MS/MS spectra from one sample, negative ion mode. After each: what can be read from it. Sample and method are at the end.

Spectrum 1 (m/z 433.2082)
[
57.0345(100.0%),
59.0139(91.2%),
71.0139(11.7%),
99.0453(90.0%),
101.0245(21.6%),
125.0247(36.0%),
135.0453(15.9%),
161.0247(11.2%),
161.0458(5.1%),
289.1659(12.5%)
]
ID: Likely formula C20H34O10 ([M-H]-, ion C20H33O10-). Confidence 0.97. CE 27.5.
Fragment ions: 57.0345 C3H5O-; 59.0139 C2H3O2-; 71.0139 C3H3O2-; 99.0453 C5H7O2-; 101.0245 C4H5O3-; 125.0247 C6H5O3-; 135.0453 C8H7O2-; 161.0247 C9H5O3-; 161.0458 C6H9O5-; 289.1659 C14H25O6-

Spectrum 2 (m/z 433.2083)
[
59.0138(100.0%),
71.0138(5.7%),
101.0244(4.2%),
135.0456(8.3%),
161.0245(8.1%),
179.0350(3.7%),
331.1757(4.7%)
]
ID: Composition C20H33O10-; not identified further. Confidence 1.00. CE 27.5.
Fragment ions: 59.0138 C2H3O2-; 71.0138 C3H3O2-; 101.0244 C4H5O3-; 135.0456 C8H7O2-; 161.0245 C9H5O3-; 331.1757 C16H27O7-

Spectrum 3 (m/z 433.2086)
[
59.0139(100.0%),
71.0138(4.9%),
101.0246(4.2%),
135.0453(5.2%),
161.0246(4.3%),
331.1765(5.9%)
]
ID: Composition C20H33O10-; not identified further. Confidence 1.00. CE 27.5.
Fragment ions: 59.0139 C2H3O2-; 71.0138 C3H3O2-; 101.0246 C4H5O3-; 135.0453 C8H7O2-; 161.0246 C9H5O3-; 331.1765 C16H27O7-

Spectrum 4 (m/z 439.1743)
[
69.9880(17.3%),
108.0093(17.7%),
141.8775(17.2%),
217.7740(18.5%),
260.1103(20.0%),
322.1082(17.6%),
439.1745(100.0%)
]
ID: No confident match or formula. CE 27.5.

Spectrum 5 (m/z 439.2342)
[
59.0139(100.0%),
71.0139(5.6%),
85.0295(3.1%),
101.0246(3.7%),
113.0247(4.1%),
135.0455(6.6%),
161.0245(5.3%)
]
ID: Likely formula C23H36O8 ([M-H]-, ion C23H35O8-). Class: Prenol lipids. Confidence 0.96. CE 27.5.
Fragment ions: 59.0139 C2H3O2-; 71.0139 C3H3O2-; 113.0247 C5H5O3-; 135.0455 C8H7O2-; 161.0245 C9H5O3-

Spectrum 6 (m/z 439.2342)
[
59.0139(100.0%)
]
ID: Likely formula C23H36O8 ([M-H]-, ion C23H35O8-). Class: Prenol lipids. Confidence 0.97. CE 27.5.
Fragment ions: 59.0139 C2H3O2-

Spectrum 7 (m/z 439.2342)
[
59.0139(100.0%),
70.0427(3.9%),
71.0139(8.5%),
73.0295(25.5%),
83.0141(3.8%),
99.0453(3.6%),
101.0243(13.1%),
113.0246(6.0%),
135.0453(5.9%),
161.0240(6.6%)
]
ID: Likely formula C23H36O8 ([M-H]-, ion C23H35O8-). Class: Prenol lipids. Confidence 0.95. CE 27.5.
Fragment ions: 59.0139 C2H3O2-; 71.0139 C3H3O2-; 73.0295 C3H5O2-; 101.0243 C4H5O3-; 113.0246 C5H5O3-; 135.0453 C8H7O2-; 161.0240 C9H5O3-

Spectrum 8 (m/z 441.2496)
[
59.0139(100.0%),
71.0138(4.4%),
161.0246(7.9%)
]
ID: Composition C23H37O8-; not identified further. Confidence 0.98. CE 27.5.
Fragment ions: 59.0139 C2H3O2-; 71.0138 C3H3O2-; 161.0246 C9H5O3-
